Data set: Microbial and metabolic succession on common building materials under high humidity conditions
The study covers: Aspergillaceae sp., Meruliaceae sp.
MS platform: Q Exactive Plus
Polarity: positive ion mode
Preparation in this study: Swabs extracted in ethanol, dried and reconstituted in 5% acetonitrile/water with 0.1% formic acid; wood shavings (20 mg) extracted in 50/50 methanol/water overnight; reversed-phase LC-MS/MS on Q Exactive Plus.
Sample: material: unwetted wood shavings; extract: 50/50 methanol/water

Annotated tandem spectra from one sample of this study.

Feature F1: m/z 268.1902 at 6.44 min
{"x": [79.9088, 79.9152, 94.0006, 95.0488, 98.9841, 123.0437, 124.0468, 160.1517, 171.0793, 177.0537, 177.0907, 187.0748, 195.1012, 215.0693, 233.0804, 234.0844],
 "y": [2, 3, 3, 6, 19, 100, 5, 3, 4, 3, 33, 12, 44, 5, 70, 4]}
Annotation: Assigned ions: 195.1012 C11H15O3+, 123.0437 C7H7O2+, 95.0488 C6H7O+. Ion formula C15H26NO3+; adduct and structure open.

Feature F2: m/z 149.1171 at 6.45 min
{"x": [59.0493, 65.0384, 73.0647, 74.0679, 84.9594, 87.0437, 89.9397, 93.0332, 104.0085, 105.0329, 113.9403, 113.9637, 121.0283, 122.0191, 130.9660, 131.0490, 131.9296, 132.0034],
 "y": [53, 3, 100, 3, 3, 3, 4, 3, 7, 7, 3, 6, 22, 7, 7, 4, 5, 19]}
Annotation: Fragment formulas: 73.0647 C4H9O+, 59.0493 C3H7O+. Ion C7H17O3+, likely [M+H]+ of C7H16O3; structure open. Class: Organooxygen compounds.

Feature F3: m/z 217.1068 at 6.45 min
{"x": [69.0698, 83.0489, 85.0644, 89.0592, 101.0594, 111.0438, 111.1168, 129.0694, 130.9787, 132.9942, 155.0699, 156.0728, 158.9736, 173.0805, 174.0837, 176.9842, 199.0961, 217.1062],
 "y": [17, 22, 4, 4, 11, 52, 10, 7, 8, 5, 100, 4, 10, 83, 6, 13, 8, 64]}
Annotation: Fragments: 173.0805 C8H13O4+, 155.0699 C8H11O3+, 111.0438 C6H7O2+, 83.0489 C5H7O+. Ion formula C10H17O5+; adduct and structure open.

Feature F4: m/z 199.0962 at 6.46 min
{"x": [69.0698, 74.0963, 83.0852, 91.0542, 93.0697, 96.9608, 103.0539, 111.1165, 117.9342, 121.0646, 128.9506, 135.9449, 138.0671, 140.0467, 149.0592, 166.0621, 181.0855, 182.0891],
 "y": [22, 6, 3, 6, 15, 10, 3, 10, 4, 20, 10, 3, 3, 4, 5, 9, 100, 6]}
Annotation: Ion C10H15O4+, likely [M+H]+ of C10H14O4; structure open. Class: Phenols.

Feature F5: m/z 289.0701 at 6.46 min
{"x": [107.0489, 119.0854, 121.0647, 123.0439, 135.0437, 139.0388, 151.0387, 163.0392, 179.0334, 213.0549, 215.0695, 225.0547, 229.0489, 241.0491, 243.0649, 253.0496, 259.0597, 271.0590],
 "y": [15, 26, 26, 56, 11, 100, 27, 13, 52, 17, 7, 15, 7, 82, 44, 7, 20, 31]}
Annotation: Peaks explained: 241.0491 C14H9O4+, 139.0388 C7H7O3+. Ion C15H13O6+, likely [M+H]+ of C15H12O6; structure open.

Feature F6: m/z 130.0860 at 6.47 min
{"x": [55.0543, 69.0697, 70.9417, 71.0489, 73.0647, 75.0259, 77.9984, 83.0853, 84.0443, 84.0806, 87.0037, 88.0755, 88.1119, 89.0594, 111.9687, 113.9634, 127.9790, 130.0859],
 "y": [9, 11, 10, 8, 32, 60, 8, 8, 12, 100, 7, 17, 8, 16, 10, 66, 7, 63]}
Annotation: Main product ions: 88.0755 C4H10NO+, 84.0806 C5H10N+, 73.0647 C4H9O+. Ion C6H12NO2+, likely [M+H]+ of C6H11NO2; structure open.
Candidates for C6H11NO2 [M+H]+, with the chance of each: Pipecolic acid, O=C(O)C1CCCCN1: 0.11; cycloleucine, NC1(C(=O)O)CCCC1: 0.04; none of these: 0.85

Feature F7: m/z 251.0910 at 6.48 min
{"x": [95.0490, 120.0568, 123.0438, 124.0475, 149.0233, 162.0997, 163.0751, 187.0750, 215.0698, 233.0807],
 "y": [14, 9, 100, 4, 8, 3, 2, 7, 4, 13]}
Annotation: Peaks explained: 233.0807 C13H13O4+, 123.0438 C7H7O2+, 95.0490 C6H7O+. Ion C13H15O5+, likely [M+H]+ of C13H14O5; structure open.

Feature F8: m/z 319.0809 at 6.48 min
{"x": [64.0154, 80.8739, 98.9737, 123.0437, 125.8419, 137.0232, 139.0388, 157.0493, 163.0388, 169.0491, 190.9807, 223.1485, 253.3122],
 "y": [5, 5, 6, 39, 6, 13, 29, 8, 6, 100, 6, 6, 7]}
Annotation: Fragment formulas: 169.0491 C8H9O4+, 123.0437 C7H7O2+. Ion C16H15O7+, likely [M+H]+ of C16H14O7; structure open.

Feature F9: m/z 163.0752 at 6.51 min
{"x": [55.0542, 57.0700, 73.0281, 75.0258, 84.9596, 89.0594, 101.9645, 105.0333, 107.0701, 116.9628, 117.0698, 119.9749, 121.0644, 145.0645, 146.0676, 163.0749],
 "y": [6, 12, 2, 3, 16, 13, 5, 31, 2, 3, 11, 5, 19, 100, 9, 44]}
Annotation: Assigned ions: 145.0645 C10H9O+, 105.0333 C7H5O+. Ion formula C10H11O2+; adduct and structure open.

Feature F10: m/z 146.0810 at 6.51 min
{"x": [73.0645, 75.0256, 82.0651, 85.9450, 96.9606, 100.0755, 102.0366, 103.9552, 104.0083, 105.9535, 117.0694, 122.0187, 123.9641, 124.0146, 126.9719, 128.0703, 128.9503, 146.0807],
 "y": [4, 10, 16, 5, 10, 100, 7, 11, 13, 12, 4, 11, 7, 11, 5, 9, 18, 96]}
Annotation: Fragment formulas: 128.0703 C6H10NO2+, 100.0755 C5H10NO+, 82.0651 C5H8N+, 73.0645 C4H9O+. Ion C6H12NO3+, likely [M+H]+ of C6H11NO3; structure open. Class: Carboxylic acids and derivatives.

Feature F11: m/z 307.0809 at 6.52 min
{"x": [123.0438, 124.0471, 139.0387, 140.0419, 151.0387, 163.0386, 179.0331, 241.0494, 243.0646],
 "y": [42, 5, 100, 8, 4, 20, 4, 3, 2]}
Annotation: Fragments: 179.0331 C9H7O4+, 163.0386 C9H7O3+, 139.0387 C7H7O3+, 123.0438 C7H7O2+. Ion C15H15O7+, likely [M+H]+ of C15H14O7; structure open.

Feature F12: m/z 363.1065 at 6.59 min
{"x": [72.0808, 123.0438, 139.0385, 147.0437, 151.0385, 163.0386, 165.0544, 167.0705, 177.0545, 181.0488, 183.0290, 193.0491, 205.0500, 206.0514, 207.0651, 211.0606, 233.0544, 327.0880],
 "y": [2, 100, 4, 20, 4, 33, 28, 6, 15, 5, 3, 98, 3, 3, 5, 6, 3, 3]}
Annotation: Assigned ions: 193.0491 C10H9O4+, 123.0438 C7H7O2+. Ion formula C18H19O8+; adduct and structure open.

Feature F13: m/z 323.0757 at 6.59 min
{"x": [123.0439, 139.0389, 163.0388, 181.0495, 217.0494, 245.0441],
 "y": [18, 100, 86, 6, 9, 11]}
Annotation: Fragments: 245.0441 C13H9O5+, 163.0388 C9H7O3+, 139.0389 C7H7O3+, 123.0439 C7H7O2+. Ion C15H15O8+, likely [M+H]+ of C15H14O8; structure open.
Candidates for C15H14O8 [M+H]+, with the chance of each: O=C(O)CC1OC(=O)C=C1C1Oc2cc(O)cc(O)c2CC1O: 0.13; O=C1C=C(C2Oc3cc(O)cc(O)c3CC2O)CC(C(=O)O)O1: 0.08; Leucodelphinidin, Oc1cc(O)c2c(c1)OC(c1cc(O)c(O)c(O)c1)C(O)C2O: 0.07; none of these: 0.72

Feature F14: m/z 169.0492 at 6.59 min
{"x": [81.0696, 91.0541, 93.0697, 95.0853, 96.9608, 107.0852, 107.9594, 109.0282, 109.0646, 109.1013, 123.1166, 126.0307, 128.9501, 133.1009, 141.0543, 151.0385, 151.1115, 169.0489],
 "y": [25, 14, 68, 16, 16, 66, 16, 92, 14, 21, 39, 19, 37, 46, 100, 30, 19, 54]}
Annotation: Main product ions: 151.0385 C8H7O3+, 141.0543 C7H9O3+, 109.0282 C6H5O2+, 91.0541 C7H7+, 81.0696 C6H9+. Ion C8H9O4+, likely [M+H]+ of C8H8O4; structure open.
Candidates for C8H8O4 [M+H]+, with the chance of each: 2,6-Dimethoxyquinone, COC1=CC(=O)C=C(OC)C1=O: 0.16; 2,5-Dimethoxy-1,4-benzoquinone, COC1=CC(=O)C(OC)=CC1=O: 0.10; 4,5-dimethoxycyclohexa-3,5-diene-1,2-dione, COC1=CC(=O)C(=O)C=C1OC: 0.04; 3,5-dimethoxycyclohexa-3,5-diene-1,2-dione, COC1=CC(=O)C(=O)C(OC)=C1: 0.04; none of these: 0.66

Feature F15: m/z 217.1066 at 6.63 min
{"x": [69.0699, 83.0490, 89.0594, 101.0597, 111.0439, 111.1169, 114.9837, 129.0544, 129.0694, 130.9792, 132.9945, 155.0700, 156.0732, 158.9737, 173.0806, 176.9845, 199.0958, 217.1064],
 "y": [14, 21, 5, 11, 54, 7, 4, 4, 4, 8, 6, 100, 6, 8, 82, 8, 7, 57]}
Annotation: Assigned ions: 173.0806 C8H13O4+, 155.0700 C8H11O3+. Ion formula C10H17O5+; adduct and structure open.

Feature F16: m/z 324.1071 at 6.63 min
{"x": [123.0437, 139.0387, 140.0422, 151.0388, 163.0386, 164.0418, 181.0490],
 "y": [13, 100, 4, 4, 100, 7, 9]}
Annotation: Fragments: 181.0490 C9H9O4+, 163.0386 C9H7O3+, 139.0387 C7H7O3+, 123.0437 C7H7O2+. Ion formula C15H18NO7+; adduct and structure open.

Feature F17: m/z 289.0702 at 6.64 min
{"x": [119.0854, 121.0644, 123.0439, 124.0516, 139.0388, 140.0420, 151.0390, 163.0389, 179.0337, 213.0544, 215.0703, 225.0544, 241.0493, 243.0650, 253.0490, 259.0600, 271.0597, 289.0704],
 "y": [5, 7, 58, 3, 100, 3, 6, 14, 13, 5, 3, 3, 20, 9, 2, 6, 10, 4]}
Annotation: Main product ions: 139.0388 C7H7O3+, 123.0439 C7H7O2+. Ion C15H13O6+, likely [M+H]+ of C15H12O6; structure open.

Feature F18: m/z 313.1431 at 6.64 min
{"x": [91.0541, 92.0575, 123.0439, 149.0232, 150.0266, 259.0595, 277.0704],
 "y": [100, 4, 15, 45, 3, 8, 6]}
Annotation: Benzyl butyl phthalate, CCCCOC(=O)c1ccccc1C(=O)OCc1ccccc1 or a close isomer (C19H20O4, [M+H]+). Class: Benzene and substituted derivatives.
Candidates for C19H20O4 [M+H]+, with the chance of each: Benzyl butyl phthalate, CCCCOC(=O)c1ccccc1C(=O)OCc1ccccc1: 0.47; none of these: 0.53

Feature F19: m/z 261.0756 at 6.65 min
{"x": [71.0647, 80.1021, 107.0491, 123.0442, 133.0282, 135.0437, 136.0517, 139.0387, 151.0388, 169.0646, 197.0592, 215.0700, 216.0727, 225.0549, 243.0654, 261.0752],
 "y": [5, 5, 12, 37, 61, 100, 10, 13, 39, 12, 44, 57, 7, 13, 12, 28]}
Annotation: Fragment formulas: 215.0700 C13H11O3+, 197.0592 C13H9O2+, 135.0437 C8H7O2+, 133.0282 C8H5O2+. Ion C14H13O5+, likely [M+H]+ of C14H12O5; structure open. Class: Stilbenes.
Candidates for C14H12O5 [M+H]+, with the chance of each: 5-[2-(3,4-dihydroxyphenyl)ethenyl]benzene-1,2,3-triol, Oc1ccc(C=Cc2cc(O)c(O)c(O)c2)cc1O: 0.18; 2-[(E)-2-(3,4-dihydroxyphenyl)ethenyl]benzene-1,3,5-triol, Oc1cc(O)c(C=Cc2ccc(O)c(O)c2)c(O)c1: 0.03; none of these: 0.79

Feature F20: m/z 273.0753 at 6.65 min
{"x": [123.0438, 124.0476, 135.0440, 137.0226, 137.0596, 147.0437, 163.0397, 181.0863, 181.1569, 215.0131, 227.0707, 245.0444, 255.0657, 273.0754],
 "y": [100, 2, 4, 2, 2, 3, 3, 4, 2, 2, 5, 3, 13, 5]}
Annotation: Fragments: 255.0657 C15H11O4+, 123.0438 C7H7O2+. Ion C15H13O5+, likely [M+H]+ of C15H12O5; structure open.
